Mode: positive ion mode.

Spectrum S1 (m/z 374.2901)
67.055 / 10.7 "C5H7+"
69.070 / 6.9 "C5H9+"
81.070 / 23.9 "C6H9+"
83.086 / 6.9 "C6H11+"
95.086 / 24.6 "C7H11+"
107.086 / 6.8 "C8H11+"
109.102 / 21.7 "C8H13+"
121.101 / 12.6 "C9H13+"
123.117 / 14.7 "C9H15+"
133.101 / 9.1 "C10H13+"
135.117 / 12.2 "C10H15+"
137.133 / 6.7 "C10H17+"
147.117 / 9.2 "C11H15+"
151.112 / 6.7 "C10H15O+"
153.091 / 7.4 "C9H13O2+"
165.128 / 6.9 "C11H17O+"
167.107 / 7.6 "C10H15O2+"
229.195 / 18.6 "C17H25+"
247.206 / 26.5 "C17H27O+"
249.221 / 8.6 "C17H29O+"
257.189 / 7.7
265.216 / 14.2 "C17H29O2+"
275.201 / 41.6 "C18H27O2+ (loss of C2H13NO3)"
279.232 / 100.0 "C18H31O2+ (loss of C2H9NO3)"
293.211 / 67.1 "C18H29O3+ (loss of C2H11NO2)"
307.227 / 7.5 "C19H31O3+ (loss of CH9NO2)"
325.237 / 33.6 "C19H33O4+ (loss of CH7NO)"
343.249 / 8.4 "C19H35O5+ (loss of CH5N)"
-> Likely formula C20H36O5 ([M+NH4]+, ion C20H40NO5+). (p = 0.98). RT 646 s.

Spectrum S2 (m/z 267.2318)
55.055 / 19.0 "C4H7+"
57.071 / 28.0 "C4H9+"
67.055 / 23.5 "C5H7+"
69.071 / 53.7 "C5H9+"
81.070 / 56.0 "C6H9+"
83.086 / 47.2 "C6H11+"
93.070 / 18.9 "C7H9+"
95.086 / 66.8 "C7H11+"
97.102 / 38.9 "C7H13+"
105.070 / 17.0 "C8H9+"
107.086 / 22.6 "C8H11+"
109.102 / 38.2 "C8H13+"
111.117 / 19.2 "C8H15+"
119.086 / 34.3 "C9H11+"
121.102 / 34.2 "C9H13+"
123.081 / 18.7 "C8H11O+"
123.117 / 34.3 "C9H15+"
133.101 / 39.1 "C10H13+"
135.117 / 27.7 "C10H15+"
137.096 / 17.8 "C9H13O+"
137.133 / 18.1 "C10H17+"
147.117 / 35.5
151.148 / 17.1 "C11H19+"
161.133 / 26.4
175.148 / 14.3
193.196 / 26.5 "C14H25+ (loss of C3H6O2)"
217.195 / 100.0 "C16H25+ (loss of CH6O2)"
235.206 / 71.2 "C16H27O+ (loss of CH4O)"
-> The ion is C17H31O2+. (p = 1.00). RT 647 s.

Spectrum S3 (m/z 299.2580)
55.055 / 35.4 "C4H7+"
57.071 / 38.5 "C4H9+"
67.055 / 35.3 "C5H7+"
69.071 / 73.0 "C5H9+"
71.086 / 38.1 "C5H11+"
81.070 / 75.3 "C6H9+"
83.086 / 55.7 "C6H11+"
85.102 / 17.1 "C6H13+"
93.070 / 18.3 "C7H9+"
95.086 / 72.5 "C7H11+"
97.102 / 53.3 "C7H13+"
107.086 / 19.2 "C8H11+"
109.102 / 44.4 "C8H13+"
111.117 / 15.4 "C8H15+"
119.086 / 23.0 "C9H11+"
121.102 / 26.0 "C9H13+"
123.117 / 25.2 "C9H15+"
133.101 / 31.1 "C10H13+"
135.117 / 17.7 "C10H15+"
137.097 / 15.0 "C9H13O+"
137.132 / 14.7 "C10H17+"
141.128 / 19.1 "C9H17O+"
147.117 / 16.5 "C11H15+"
155.143 / 18.5 "C10H19O+"
161.133 / 14.9 "C12H17+"
217.195 / 16.2 "C16H25+ (loss of C2H10O3)"
267.232 / 18.1 "C17H31O2+ (loss of CH4O)"
299.258 / 100.0 "C18H35O3+ precursor"
-> The ion is C18H35O3+. (p = 1.00). RT 646 s.

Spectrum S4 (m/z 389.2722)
55.055 / 16.4 "C4H7+"
67.055 / 49.8 "C5H7+"
69.071 / 30.2 "C5H9+"
71.050 / 11.6 "C4H7O+"
79.022 / 10.8 "C2H7OS+"
81.070 / 100.0 "C6H9+"
83.086 / 43.1 "C6H11+"
85.065 / 15.6 "C5H9O+"
93.070 / 17.4 "C7H9+"
95.086 / 89.5 "C7H11+"
107.086 / 12.5 "C8H11+"
109.102 / 47.4 "C8H13+"
115.112 / 21.7 "C7H15O+"
119.086 / 12.7 "C9H11+"
121.101 / 20.1 "C9H13+"
123.117 / 31.1 "C9H15+"
135.117 / 16.2 "C10H15+"
137.096 / 15.6 "C9H13O+"
137.133 / 22.2 "C10H17+"
141.127 / 14.6 "C9H17O+"
147.117 / 16.6 "C11H15+"
149.133 / 11.3 "C11H17+"
173.133 / 15.1 "C13H17+"
243.211 / 11.9 "C18H27+"
261.222 / 15.0 "C18H29O+"
293.248 / 44.2 "C19H33O2+ (loss of C2H8O2S)"
325.274 / 24.3 "C20H37O3+ (loss of CH4OS)"
389.272 / 53.7 "C21H41O4S+ precursor"
-> Ion C21H41O4S+; neutral C21H40O4S, RDBE 2; structure open. RT 642 s.

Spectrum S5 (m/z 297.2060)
55.055 / 27.6 "C4H7+"
57.071 / 40.7 "C4H9+"
67.055 / 42.6 "C5H7+"
69.071 / 61.1 "C5H9+"
69.972 / 29.9
71.086 / 25.1 "C5H11+"
81.070 / 64.9 "C6H9+"
83.050 / 36.3 "C5H7O+"
83.086 / 35.6 "C6H11+"
93.070 / 44.2 "C7H9+"
95.086 / 100.0 "C7H11+"
97.102 / 26.4 "C7H13+"
107.086 / 40.2 "C8H11+"
109.102 / 80.3 "C8H13+"
111.044 / 76.2 "C6H7O2+"
119.086 / 24.0 "C9H11+"
121.101 / 50.3 "C9H13+"
123.117 / 41.7 "C9H15+"
133.101 / 25.9 "C10H13+"
135.116 / 41.8 "C10H15+"
149.133 / 23.8 "C11H17+"
219.175 / 22.9 "C15H23O+ (loss of C2H6O3)"
223.206 / 55.2 "C15H27O+ (loss of C2H2O3)"
237.164 / 24.7
247.169 / 24.2 "C16H23O2+ (loss of CH6O2)"
251.201 / 41.8 "C16H27O2+ (loss of CH2O2)"
265.180 / 36.8 "C16H25O3+ (loss of CH4O)"
279.196 / 83.7 "C17H27O3+ (loss of H2O)"
-> The ion is C17H29O4+. (p = 0.94). RT 651 s.

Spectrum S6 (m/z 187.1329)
67.055 / 7.0 "C5H7+"
71.050 / 26.4 "C4H7O+"
79.055 / 5.6 "C6H7+"
81.070 / 45.8 "C6H9+"
95.086 / 100.0 "C7H11+ (loss of C3H8O3)"
123.081 / 34.0 "C8H11O+ (loss of C2H8O2)"
-> The ion is C10H19O3+. (p = 1.00). RT 648 s.

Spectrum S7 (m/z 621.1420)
69.016 / 6.0
95.086 / 4.8 "C7H11+"
251.047 / 14.0
273.029 / 81.2
314.055 / 7.4
371.102 / 100.0
621.143 / 96.3 "C30H32NaO9P2+ precursor"
-> Likely formula C30H32O9P2 ([M+Na]+, ion C30H32NaO9P2+). Class: Organic phosphoric acids and derivatives. Another ion of the same compound would help confirm this. (p = 0.91). RT 639 s.

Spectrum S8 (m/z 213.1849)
55.055 / 32.4 "C4H7+"
57.071 / 27.9 "C4H9+"
67.055 / 27.4 "C5H7+"
69.071 / 89.6 "C5H9+"
71.050 / 13.7 "C4H7O+"
71.086 / 12.8 "C5H11+"
79.055 / 22.9 "C6H7+"
81.070 / 67.2 "C6H9+"
83.086 / 90.7 "C6H11+"
85.065 / 27.0 "C5H9O+"
88.076 / 12.7
93.070 / 50.0 "C7H9+"
95.086 / 44.7 "C7H11+"
97.065 / 40.9 "C6H9O+"
97.102 / 67.5 "C7H13+"
107.086 / 87.2 "C8H11+"
109.102 / 24.9 "C8H13+"
111.081 / 29.0 "C7H11O+"
121.101 / 50.5
123.117 / 12.5 "C9H15+ (loss of C4H10O2)"
125.096 / 21.3 "C8H13O+ (loss of C5H12O)"
135.117 / 61.0 "C10H15+ (loss of C3H10O2)"
143.086 / 18.1
153.127 / 13.3 "C10H17O+ (loss of C3H8O)"
157.101 / 28.3
163.148 / 100.0 "C12H19+ (loss of CH6O2)"
171.117 / 25.8
181.159 / 54.9 "C12H21O+ (loss of CH4O)"
-> The ion is C13H25O2+. (p = 1.00). RT 648 s.
Possible structures for C13H26O3 [M+H-H2O]+ (probability): methyl 5-hydroxydodecanoate, CCCCCCCC(O)CCCC(=O)OC, p=0.07; methyl 10-hydroxydodecanoate, CCC(O)CCCCCCCCC(=O)OC, p=0.05; methyl 4-hydroxydodecanoate, CCCCCCCCC(O)CCC(=O)OC, p=0.03; none of these, p=0.85

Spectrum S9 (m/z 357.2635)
55.055 / 12.0 "C4H7+"
67.055 / 36.6 "C5H7+"
69.071 / 21.9 "C5H9+"
81.070 / 69.8 "C6H9+"
83.086 / 24.6 "C6H11+"
93.070 / 16.1 "C7H9+"
95.086 / 67.3 "C7H11+"
97.102 / 18.5 "C7H13+"
107.086 / 18.5 "C8H11+"
109.102 / 43.6 "C8H13+"
119.086 / 13.4 "C9H11+"
121.102 / 22.3 "C9H13+"
123.081 / 12.6 "C8H11O+"
123.117 / 29.4 "C9H15+"
125.096 / 12.5 "C8H13O+"
133.101 / 21.7
135.117 / 23.6 "C10H15+"
137.133 / 20.2 "C10H17+"
139.075 / 13.7 "C8H11O2+"
147.117 / 15.1 "C11H15+"
149.133 / 14.6 "C11H17+"
151.112 / 12.7 "C10H15O+"
165.128 / 14.7 "C11H17O+"
229.195 / 37.8
247.206 / 43.7
275.200 / 19.8
279.232 / 100.0 "C18H31O2+ (loss of C2H6O3)"
293.211 / 22.0
-> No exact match. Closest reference: FA 18:1;O2 ([M+H]+ 315.2530), shifted by +42.0106 (+C2H2O). Ion C20H37O5+, neutral C20H36O5. The formula is firmer than the structure. RT 649 s.

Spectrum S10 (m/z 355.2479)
55.055 / 34.5 "C4H7+"
67.055 / 41.7 "C5H7+"
69.071 / 54.6 "C5H9+"
81.070 / 93.9 "C6H9+"
83.086 / 48.9 "C6H11+"
93.070 / 53.5 "C7H9+"
95.086 / 100.0 "C7H11+"
97.102 / 34.9 "C7H13+"
105.070 / 39.2 "C8H9+"
107.086 / 67.4 "C8H11+"
109.102 / 50.4 "C8H13+"
111.081 / 37.7 "C7H11O+"
119.086 / 41.0 "C9H11+"
121.101 / 59.7 "C9H13+"
123.117 / 34.7 "C9H15+"
131.085 / 34.3 "C10H11+"
133.101 / 50.1 "C10H13+"
135.117 / 57.7 "C10H15+"
147.117 / 44.6 "C11H15+"
149.132 / 33.0 "C11H17+"
245.191 / 35.6 "C17H25O+"
255.174 / 39.6 "C18H23O+"
263.201 / 47.6 "C17H27O2+ (loss of C3H8O3)"
273.185 / 84.2 "C18H25O2+ (loss of C2H10O3)"
291.196 / 75.4 "C18H27O3+ (loss of C2H8O2)"
305.213 / 49.0 "C19H29O3+ (loss of CH6O2)"
308.900 / 57.8
309.207 / 33.6 "C18H29O4+ (loss of C2H6O)"
-> Likely formula C20H34O5 ([M+H]+, ion C20H35O5+). (p = 0.94). RT 642 s.

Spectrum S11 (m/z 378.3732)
55.055 / 2.9 "C4H7+"
57.071 / 1.8 "C4H9+"
67.055 / 2.3 "C5H7+"
69.071 / 6.6 "C5H9+"
72.081 / 17.8 "C4H10N+"
81.071 / 4.3 "C6H9+"
83.086 / 5.2 "C6H11+"
86.097 / 37.6 "C5H12N+"
95.086 / 5.3 "C7H11+"
97.102 / 4.1 "C7H13+"
100.113 / 27.8 "C6H14N+"
109.102 / 3.6 "C8H13+"
168.175 / 2.1 "C11H22N+"
196.206 / 38.6 "C13H26N+"
210.222 / 10.8 "C14H28N+"
250.225 / 1.6
314.277 / 2.4
378.373 / 100.0 "C25H48NO+ precursor"
-> Best ion formula, uncertain: C25H48NO+. (p = 0.90). RT 642 s.

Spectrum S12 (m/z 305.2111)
57.071 / 33.3 "C4H9+"
67.055 / 6.8 "C5H7+"
71.086 / 24.9 "C5H11+"
79.055 / 5.9 "C6H7+"
81.071 / 12.2 "C6H9+"
85.102 / 19.8 "C6H13+"
89.060 / 100.0
91.055 / 6.2 "C7H7+"
93.070 / 8.6 "C7H9+"
95.086 / 8.2 "C7H11+"
107.071 / 6.2 "C4H11O3+"
107.086 / 9.3 "C8H11+"
109.065 / 5.8 "C7H9O+"
119.086 / 11.7 "C9H11+"
121.102 / 8.5 "C9H13+"
131.086 / 7.5 "C10H11+"
133.086 / 14.4
133.101 / 9.2 "C10H13+"
135.081 / 9.5 "C9H11O+"
145.101 / 8.3 "C11H13+"
147.081 / 6.6 "C10H11O+"
149.096 / 7.0 "C10H13O+"
151.097 / 25.4
161.096 / 11.0 "C11H13O+"
245.190 / 12.9 "C17H25O+ (loss of C2H4O2)"
255.174 / 6.6 "C18H23O+ (loss of CH6O2)"
273.185 / 42.3 "C18H25O2+ (loss of CH4O)"
305.212 / 32.2 "C19H29O3+ precursor"
-> The ion is C19H29O3+. (p = 1.00). RT 641 s.

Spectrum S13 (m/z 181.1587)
55.055 / 36.6 "C4H7+"
57.034 / 7.6 "C3H5O+"
57.071 / 10.0 "C4H9+"
67.055 / 16.9 "C5H7+"
69.071 / 34.1 "C5H9+"
71.050 / 15.0 "C4H7O+"
79.055 / 9.9 "C6H7+"
81.070 / 47.0 "C6H9+"
83.050 / 7.6 "C5H7O+ (loss of C7H14)"
83.086 / 57.9 "C6H11+ (loss of C6H10O)"
85.065 / 15.0 "C5H9O+ (loss of C7H12)"
93.070 / 25.5 "C7H9+ (loss of C5H12O)"
95.086 / 32.0 "C7H11+ (loss of C5H10O)"
97.065 / 22.6 "C6H9O+ (loss of C6H12)"
97.102 / 35.2 "C7H13+ (loss of C5H8O)"
107.086 / 42.0 "C8H11+ (loss of C4H10O)"
109.102 / 15.2 "C8H13+ (loss of C4H8O)"
111.081 / 20.3 "C7H11O+ (loss of C5H10)"
111.969 / 13.1
116.972 / 23.5
121.102 / 41.2 "C9H13+ (loss of C3H8O)"
123.117 / 9.3 "C9H15+ (loss of C3H6O)"
125.096 / 12.9 "C8H13O+ (loss of C4H8)"
129.979 / 11.5
135.117 / 13.4 "C10H15+ (loss of C2H6O)"
139.988 / 10.2
163.148 / 83.4 "C12H19+ (loss of H2O)"
181.159 / 100.0 "C12H21O+ precursor"
-> The ion is C12H21O+. (p = 1.00) Co-elutes with S8, which gives this ion as a fragment: possibly formed in the source. RT 646 s.

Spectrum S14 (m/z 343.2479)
55.055 / 9.1 "C4H7+"
67.055 / 12.3 "C5H7+"
69.071 / 9.7 "C5H9+"
79.055 / 5.7 "C6H7+"
81.070 / 17.0 "C6H9+"
83.050 / 5.7 "C5H7O+"
83.086 / 9.1 "C6H11+"
93.070 / 10.4 "C7H9+"
95.086 / 23.2 "C7H11+"
97.102 / 12.4 "C7H13+"
107.086 / 9.1 "C8H11+"
109.102 / 13.8 "C8H13+"
111.044 / 29.7 "C6H7O2+"
119.086 / 5.5 "C9H11+"
121.101 / 15.0 "C9H13+"
123.117 / 6.0 "C9H15+"
133.102 / 7.6 "C10H13+"
135.117 / 10.4 "C10H15+"
145.101 / 5.3 "C11H13+"
149.133 / 5.8 "C11H17+"
215.180 / 6.7 "C16H23+"
223.206 / 36.1 "C15H27O+"
225.163 / 6.4 "C17H21+"
233.190 / 8.6 "C16H25O+"
251.201 / 23.9 "C16H27O2+ (loss of C3H8O3)"
261.185 / 12.8 "C17H25O2+ (loss of C2H10O3)"
279.196 / 53.8 "C17H27O3+ (loss of C2H8O2)"
297.206 / 100.0 "C17H29O4+ (loss of C2H6O)"
-> Likely formula C19H34O5 ([M+H]+, ion C19H35O5+). Class: Fatty Acyls. (p = 0.96). RT 650 s.

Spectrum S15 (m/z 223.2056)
55.019 / 20.6 "C3H3O+"
55.055 / 30.1 "C4H7+"
57.034 / 25.7 "C3H5O+"
57.071 / 19.5 "C4H9+"
67.055 / 39.3 "C5H7+"
69.071 / 30.2 "C5H9+"
79.055 / 13.5 "C6H7+"
81.070 / 73.3 "C6H9+"
83.050 / 18.0 "C5H7O+"
83.086 / 29.1 "C6H11+"
85.102 / 22.8 "C6H13+"
93.070 / 21.4 "C7H9+"
95.086 / 59.9 "C7H11+"
97.065 / 13.6 "C6H9O+"
97.102 / 38.6 "C7H13+"
107.086 / 30.0 "C8H11+"
109.102 / 28.4 "C8H13+"
113.096 / 25.0 "C7H13O+"
121.101 / 34.1 "C9H13+"
123.117 / 27.8 "C9H15+"
125.096 / 57.6 "C8H13O+ (loss of C7H14)"
135.117 / 27.0 "C10H15+ (loss of C5H12O)"
141.127 / 100.0 "C9H17O+ (loss of C6H10)"
149.133 / 21.1 "C11H17+ (loss of C4H10O)"
153.128 / 12.7 "C10H17O+ (loss of C5H10)"
163.148 / 12.1 "C12H19+ (loss of C3H8O)"
205.195 / 17.2 "C15H25+ (loss of H2O)"
223.206 / 98.0 "C15H27O+ precursor"
-> The ion is C15H27O+. (p = 1.00) Possibly an in-source product of S14. RT 648 s.

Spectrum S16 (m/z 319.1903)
67.055 / 6.1 "C5H7+"
79.055 / 6.4 "C6H7+"
81.070 / 23.2 "C6H9+"
91.055 / 4.1 "C7H7+"
93.070 / 6.5 "C7H9+"
95.086 / 11.6 "C7H11+"
105.070 / 5.2 "C8H9+"
107.086 / 5.5 "C8H11+"
109.065 / 38.4 "C7H9O+"
109.101 / 4.4 "C8H13+"
111.044 / 5.3 "C6H7O2+"
119.086 / 5.0 "C9H11+"
123.044 / 6.3 "C7H7O2+"
123.081 / 6.3 "C8H11O+"
135.081 / 5.4 "C9H11O+"
137.060 / 6.1 "C8H9O2+"
151.075 / 6.6 "C9H11O2+"
163.075 / 30.2 "C10H11O2+"
175.076 / 7.5 "C11H11O2+"
177.056 / 4.0 "C10H9O3+"
177.091 / 23.4 "C11H13O2+"
259.169 / 36.1 "C17H23O2+ (loss of C2H4O2)"
269.154 / 4.4 "C18H21O2+ (loss of CH6O2)"
287.164 / 100.0 "C18H23O3+ (loss of CH4O)"
319.190 / 72.9 "C19H27O4+ precursor"
-> The ion is C19H27O4+. (p = 0.99). RT 638 s.

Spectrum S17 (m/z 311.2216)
57.071 / 20.7 "C4H9+"
67.055 / 44.2 "C5H7+"
69.071 / 40.7 "C5H9+"
79.055 / 18.1 "C6H7+"
81.070 / 71.1 "C6H9+"
83.050 / 24.1 "C5H7O+"
83.086 / 34.5 "C6H11+"
85.029 / 15.9 "C4H5O2+"
93.070 / 39.3 "C7H9+"
95.086 / 83.8 "C7H11+"
97.102 / 22.2 "C7H13+"
107.086 / 37.5 "C8H11+"
109.102 / 54.8 "C8H13+"
111.044 / 98.0 "C6H7O2+"
119.086 / 17.6 "C9H11+"
121.101 / 60.2 "C9H13+"
123.117 / 29.1 "C9H15+"
133.101 / 21.5 "C10H13+"
135.117 / 37.9 "C10H15+"
149.133 / 19.9 "C11H17+"
205.195 / 16.3 "C15H25+"
223.206 / 89.6 "C15H27O+ (loss of C3H4O3)"
233.190 / 18.9 "C16H25O+ (loss of C2H6O3)"
251.201 / 63.8 "C16H27O2+ (loss of C2H4O2)"
261.185 / 21.5 "C17H25O2+ (loss of CH6O2)"
279.195 / 89.9
279.231 / 39.0
297.206 / 100.0 "C17H29O4+ (loss of CH2)"
-> The ion is C18H31O4+. (p = 1.00). RT 650 s.

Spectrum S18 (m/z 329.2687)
57.071 / 100.0 "C4H9+"
67.055 / 65.2 "C5H7+"
69.071 / 46.3 "C5H9+"
71.086 / 54.1 "C5H11+"
73.065 / 40.4 "C4H9O+"
81.070 / 82.6 "C6H9+"
83.086 / 54.7 "C6H11+"
93.070 / 56.4 "C7H9+"
95.086 / 86.2 "C7H11+"
97.102 / 47.3 "C7H13+"
107.086 / 60.4 "C8H11+"
109.102 / 77.7 "C8H13+"
119.086 / 50.5 "C9H11+"
121.102 / 52.5 "C9H13+"
123.117 / 35.9 "C9H15+"
125.096 / 60.8 "C8H13O+"
127.112 / 41.5 "C8H15O+"
133.101 / 49.2 "C10H13+"
135.081 / 38.2 "C9H11O+"
135.117 / 51.5 "C10H15+"
137.096 / 38.3 "C9H13O+"
141.127 / 42.6 "C9H17O+"
145.101 / 34.7 "C11H13+"
187.133 / 42.2 "C10H19O3+"
226.894 / 38.6
279.232 / 68.6 "C18H31O2+ (loss of CH6O2)"
282.884 / 59.9
297.184 / 42.8
-> Likely formula C19H36O4 ([M+H]+, ion C19H37O4+). (p = 0.94). RT 643 s.

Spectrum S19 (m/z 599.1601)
57.034 / 6.8 "C3H5O+"
99.081 / 7.0 "C6H11O+"
175.016 / 4.5 "C6H8O4P+"
251.047 / 100.0 "C12H12O4P+"
263.047 / 12.0 "C13H12O4P+"
291.078 / 83.6 "C15H16O4P+"
-> Likely formula C30H32O9P2 ([M+H]+, ion C30H33O9P2+). Class: Organic phosphoric acids and derivatives. (p = 0.98). RT 639 s.
Possible structures for C30H32O9P2 [M+H]+ (probability): CC(COP(=O)(Oc1ccccc1)Oc1ccccc1)OC(C)COP(=O)(Oc1ccccc1)Oc1ccccc1, p=0.11; O=P(OCCCOCCCOP(=O)(Oc1ccccc1)Oc1ccccc1)(Oc1ccccc1)Oc1ccccc1 (in silico), p=0.06; CC(COCC(C)OP(=O)(Oc1ccccc1)Oc1ccccc1)OP(=O)(Oc1ccccc1)Oc1ccccc1 (in silico), p=0.04; none of these, p=0.79

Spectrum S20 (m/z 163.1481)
55.055 / 3.9 "C4H7+"
67.055 / 8.5 "C5H7+ (loss of C7H12)"
69.071 / 10.1 "C5H9+ (loss of C7H10)"
79.055 / 17.0 "C6H7+ (loss of C6H12)"
81.070 / 34.7 "C6H9+ (loss of C6H10)"
83.086 / 9.1 "C6H11+ (loss of C6H8)"
93.070 / 35.9 "C7H9+ (loss of C5H10)"
95.086 / 33.5 "C7H11+ (loss of C5H8)"
107.086 / 66.2 "C8H11+ (loss of C4H8)"
121.101 / 53.1 "C9H13+ (loss of C3H6)"
135.117 / 13.7 "C10H15+ (loss of C2H4)"
163.148 / 100.0 "C12H19+ precursor"
-> The ion is C12H19+. (p = 1.00). RT 645 s.

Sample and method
Source given for the study: dissolved organic matter
Instrument: Q Exactive Plus
Study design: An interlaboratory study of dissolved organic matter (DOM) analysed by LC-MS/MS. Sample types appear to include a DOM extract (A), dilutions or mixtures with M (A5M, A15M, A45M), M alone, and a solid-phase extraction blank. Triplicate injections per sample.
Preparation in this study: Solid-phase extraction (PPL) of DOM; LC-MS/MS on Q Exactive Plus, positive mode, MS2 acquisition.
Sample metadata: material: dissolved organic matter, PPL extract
Project: NIOZ data for DOM interlaboratory study
